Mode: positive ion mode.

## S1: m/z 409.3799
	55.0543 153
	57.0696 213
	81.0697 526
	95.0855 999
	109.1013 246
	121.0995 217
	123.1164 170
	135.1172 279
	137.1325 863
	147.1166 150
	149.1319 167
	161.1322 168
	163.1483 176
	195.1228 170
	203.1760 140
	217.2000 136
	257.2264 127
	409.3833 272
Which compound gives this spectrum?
Assigned ions: 137.1325 C10H17+, 135.1172 C10H15+, 109.1013 C8H13+, 95.0855 C7H11+, 81.0697 C6H9+, 57.0696 C4H9+. Composition C30H49+; not identified further. Retention 26.6 min.

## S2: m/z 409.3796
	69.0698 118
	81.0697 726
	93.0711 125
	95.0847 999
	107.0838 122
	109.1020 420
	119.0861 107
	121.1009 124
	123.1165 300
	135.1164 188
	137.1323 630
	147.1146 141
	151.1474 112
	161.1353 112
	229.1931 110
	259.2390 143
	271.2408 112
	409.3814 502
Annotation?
Main product ions: 137.1323 C10H17+, 95.0847 C7H11+, 81.0697 C6H9+. Composition C30H49+; not identified further. Retention 26.9 min.

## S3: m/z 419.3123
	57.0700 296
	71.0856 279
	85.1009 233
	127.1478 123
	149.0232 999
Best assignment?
Main product ions: 149.0232 C8H5O3+, 57.0700 C4H9+. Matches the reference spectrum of Diisononyl phthalate. Formula C26H42O4, ion [M+H]+, structure CC(C)CCCCCCOC(=O)c1ccccc1C(=O)OCCCCCCC(C)C. Regioisomers cannot be ruled out by MS2. Belongs to Benzenoids > Benzene and substituted derivatives. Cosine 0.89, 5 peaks. Retention 27.0 min.

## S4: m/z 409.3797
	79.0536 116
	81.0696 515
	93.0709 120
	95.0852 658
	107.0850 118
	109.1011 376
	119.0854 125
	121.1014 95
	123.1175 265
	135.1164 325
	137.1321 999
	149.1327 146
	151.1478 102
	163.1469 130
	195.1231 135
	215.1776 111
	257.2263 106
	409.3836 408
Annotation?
Fragment formulas: 137.1321 C10H17+, 109.1011 C8H13+, 95.0852 C7H11+, 81.0696 C6H9+. Composition C30H49+; not identified further. Retention 26.8 min.

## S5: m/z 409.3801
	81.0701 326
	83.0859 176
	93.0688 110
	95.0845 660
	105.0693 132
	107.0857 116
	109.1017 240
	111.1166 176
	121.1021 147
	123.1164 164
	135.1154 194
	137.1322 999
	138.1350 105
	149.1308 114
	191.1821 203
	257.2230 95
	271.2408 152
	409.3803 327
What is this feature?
Fragments: 137.1322 C10H17+, 135.1154 C10H15+, 109.1017 C8H13+, 95.0845 C7H11+, 83.0859 C6H11+, 81.0701 C6H9+. Composition C30H49+; not identified further. Retention 26.7 min.

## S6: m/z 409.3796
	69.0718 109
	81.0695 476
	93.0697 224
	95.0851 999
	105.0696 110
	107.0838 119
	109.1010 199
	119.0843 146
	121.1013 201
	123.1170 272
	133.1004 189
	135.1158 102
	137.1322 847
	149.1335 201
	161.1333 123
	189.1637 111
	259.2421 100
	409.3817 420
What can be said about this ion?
Peaks explained: 137.1322 C10H17+, 123.1170 C9H15+, 121.1013 C9H13+, 95.0851 C7H11+, 93.0697 C7H9+, 81.0695 C6H9+. Composition C30H49+; not identified further. Retention 26.9 min.

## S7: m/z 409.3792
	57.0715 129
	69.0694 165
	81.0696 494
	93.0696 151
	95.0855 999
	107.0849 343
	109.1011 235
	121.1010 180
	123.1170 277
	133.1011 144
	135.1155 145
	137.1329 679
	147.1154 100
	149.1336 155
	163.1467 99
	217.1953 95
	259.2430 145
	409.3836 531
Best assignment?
Peaks explained: 137.1329 C10H17+, 95.0855 C7H11+, 81.0696 C6H9+. Composition C30H49+; not identified further. Retention 26.8 min.

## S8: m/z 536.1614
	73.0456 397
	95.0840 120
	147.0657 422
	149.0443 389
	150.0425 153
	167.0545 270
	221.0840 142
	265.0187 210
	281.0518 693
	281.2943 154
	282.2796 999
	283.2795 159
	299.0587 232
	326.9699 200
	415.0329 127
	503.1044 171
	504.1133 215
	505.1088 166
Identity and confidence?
Unknown. Retention 26.8 min.

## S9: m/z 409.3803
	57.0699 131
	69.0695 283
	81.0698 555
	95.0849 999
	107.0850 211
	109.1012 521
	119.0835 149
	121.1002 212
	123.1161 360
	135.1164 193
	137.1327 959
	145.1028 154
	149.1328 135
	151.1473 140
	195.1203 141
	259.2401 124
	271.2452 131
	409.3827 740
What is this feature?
Peaks explained: 137.1327 C10H17+, 95.0849 C7H11+, 81.0698 C6H9+. Composition C30H49+; not identified further. Retention 26.9 min.

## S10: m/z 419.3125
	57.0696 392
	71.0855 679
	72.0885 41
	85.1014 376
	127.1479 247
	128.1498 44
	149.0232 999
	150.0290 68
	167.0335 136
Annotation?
Peaks explained: 149.0232 C8H5O3+, 85.1014 C6H13+, 71.0855 C5H11+, 57.0696 C4H9+. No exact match. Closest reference: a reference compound, CC(CC(=O)OCC=CCO)C1CCC2C3CCC4CC(O)CCC4(C)C3CCC12C ([M+H]+ 433.3312), shifted by -14.0157 (-CH2). That gives C26H42O4 ([M+H]+). Probably one CH2 fewer (demethylated form or lower homolog); the site is not known. The formula is firmer than the structure. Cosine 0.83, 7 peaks. Retention 26.8 min.

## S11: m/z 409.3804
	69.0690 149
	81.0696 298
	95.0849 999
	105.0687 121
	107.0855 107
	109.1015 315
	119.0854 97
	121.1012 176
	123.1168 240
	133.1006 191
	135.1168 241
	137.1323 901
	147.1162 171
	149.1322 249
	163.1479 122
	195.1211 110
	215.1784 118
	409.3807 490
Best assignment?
Fragments: 137.1323 C10H17+, 109.1015 C8H13+, 95.0849 C7H11+, 81.0696 C6H9+. Composition C30H49+; not identified further. Retention 26.8 min.

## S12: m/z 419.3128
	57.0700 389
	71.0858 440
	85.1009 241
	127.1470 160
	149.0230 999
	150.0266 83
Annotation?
Fragment formulas: 149.0230 C8H5O3+, 85.1009 C6H13+, 71.0858 C5H11+, 57.0700 C4H9+. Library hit: Diisononyl phthalate; C26H42O4; [M+H]+; CC(C)CCCCCCOC(=O)c1ccccc1C(=O)OCCCCCCC(C)C. Isomers are not excluded. (Benzenoids / Benzene and substituted derivatives). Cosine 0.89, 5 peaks. Retention 27.0 min.

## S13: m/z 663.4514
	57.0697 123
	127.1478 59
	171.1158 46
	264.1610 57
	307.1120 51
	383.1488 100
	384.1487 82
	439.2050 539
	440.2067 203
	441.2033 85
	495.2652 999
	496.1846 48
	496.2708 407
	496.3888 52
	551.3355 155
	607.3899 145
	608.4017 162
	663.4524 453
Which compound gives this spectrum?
Peaks explained: 607.3899 C38H56O4P+, 495.2652 C30H40O4P+, 439.2050 C26H32O4P+. Tentative: Tris(2,4-di-tert-butylphenyl)phosphate (C42H63O4P, [M+H]+), CC(C)(C)c1ccc(OP(=O)(Oc2ccc(C(C)(C)C)cc2C(C)(C)C)Oc2ccc(C(C)(C)C)cc2C(C)(C)C)c(C(C)(C)C)c1, or a close isomer. (Organic phosphoric acids and derivatives). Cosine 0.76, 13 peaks. Retention 26.6 min.

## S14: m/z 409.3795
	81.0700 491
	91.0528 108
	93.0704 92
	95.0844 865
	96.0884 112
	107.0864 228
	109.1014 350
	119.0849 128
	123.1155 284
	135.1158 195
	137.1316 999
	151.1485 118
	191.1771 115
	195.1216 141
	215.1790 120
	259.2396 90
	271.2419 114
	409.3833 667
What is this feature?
Composition C30H49+; not identified further. Retention 26.7 min.

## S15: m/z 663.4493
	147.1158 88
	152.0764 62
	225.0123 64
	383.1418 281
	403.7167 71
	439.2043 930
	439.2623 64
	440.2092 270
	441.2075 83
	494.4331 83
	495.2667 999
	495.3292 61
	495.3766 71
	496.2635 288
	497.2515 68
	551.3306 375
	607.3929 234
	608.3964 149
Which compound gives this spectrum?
Assigned ions: 551.3306 C34H48O4P+, 495.2667 C30H40O4P+, 439.2043 C26H32O4P+, 383.1418 C22H24O4P+. Level 3: C42H63O4P | [M+H]+ | Tris(2,4-di-tert-butylphenyl)phosphate or isomer | CC(C)(C)c1ccc(OP(=O)(Oc2ccc(C(C)(C)C)cc2C(C)(C)C)Oc2ccc(C(C)(C)C)cc2C(C)(C)C)c(C(C)(C)C)c1. Class: Organic phosphoric acids and derivatives. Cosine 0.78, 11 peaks. Retention 26.6 min.

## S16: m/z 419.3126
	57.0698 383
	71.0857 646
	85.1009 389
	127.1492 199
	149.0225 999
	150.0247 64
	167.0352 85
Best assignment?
Best formula C26H42O4 as [M+H]+; not identified further. Retention 26.8 min.

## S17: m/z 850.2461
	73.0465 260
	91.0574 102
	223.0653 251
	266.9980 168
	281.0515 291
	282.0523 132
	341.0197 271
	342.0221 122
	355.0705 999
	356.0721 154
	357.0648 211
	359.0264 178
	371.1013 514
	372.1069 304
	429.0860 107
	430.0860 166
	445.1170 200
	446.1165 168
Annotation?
Unassigned. Retention 27.0 min.

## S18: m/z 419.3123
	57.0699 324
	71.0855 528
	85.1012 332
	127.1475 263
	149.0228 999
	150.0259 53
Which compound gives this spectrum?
Fragments: 149.0228 C8H5O3+, 85.1012 C6H13+, 71.0855 C5H11+. Best formula C26H42O4 as [M+H]+; not identified further. Retention 26.8 min.

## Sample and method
Organism: Nepenthes x ventrata
Instrument: Bruker Daltonics maXis series
This injection: material: leaf blade; method: diluted 1:10 injection, positive mode; treatment: fed Drosophila melanogaster; extract: polar (methanol buffer); time: 72 h
Data set: MetaboLights MTBLS1783 - GNPS Metabolomics Analysis Reveals Tissue-Specific Metabolite Compositions in Leaf Blade and Traps of Carnivorous Nepenthes Plants.
Keywords: GNPS Metabolomics MetaboLights
Accession: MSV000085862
